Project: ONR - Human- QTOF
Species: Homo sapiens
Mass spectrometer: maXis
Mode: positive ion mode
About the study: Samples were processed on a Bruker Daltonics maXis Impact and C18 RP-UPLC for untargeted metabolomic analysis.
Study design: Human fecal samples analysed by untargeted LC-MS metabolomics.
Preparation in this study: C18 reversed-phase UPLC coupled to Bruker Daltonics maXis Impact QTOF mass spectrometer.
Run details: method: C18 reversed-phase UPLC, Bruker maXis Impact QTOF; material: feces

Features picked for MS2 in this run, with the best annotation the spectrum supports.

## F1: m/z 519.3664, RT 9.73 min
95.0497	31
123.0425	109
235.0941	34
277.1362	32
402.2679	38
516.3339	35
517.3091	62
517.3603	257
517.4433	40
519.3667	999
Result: No annotation.

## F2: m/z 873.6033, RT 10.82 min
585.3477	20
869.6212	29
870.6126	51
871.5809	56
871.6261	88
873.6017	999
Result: Unknown.

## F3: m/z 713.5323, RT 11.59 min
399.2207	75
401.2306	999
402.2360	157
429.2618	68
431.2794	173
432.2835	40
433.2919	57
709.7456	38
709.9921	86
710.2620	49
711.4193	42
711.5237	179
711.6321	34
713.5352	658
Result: No confident match or formula.

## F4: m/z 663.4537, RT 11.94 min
383.1469	59
438.2879	49
439.2024	332	C26H32O4P+
440.2075	100
495.2672	999
496.2693	275
551.3289	608	C34H48O4P+ (loss of C8H16)
552.3320	221
553.3331	59
607.3898	328	C38H56O4P+ (loss of C4H8)
608.3976	174	C38H57O4P+•
661.4534	54
661.4992	166
663.4557	145	C42H64O4P+ (precursor)
Result: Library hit: Tris(2,4-di-tert-butylphenyl)phosphate; C42H63O4P; [M+H]+; CC(C)(C)c1ccc(OP(=O)(Oc2ccc(C(C)(C)C)cc2C(C)(C)C)Oc2ccc(C(C)(C)C)cc2C(C)(C)C)c(C(C)(C)C)c1. Compound class: Organic acids and derivatives > Organic phosphoric acids and derivatives.
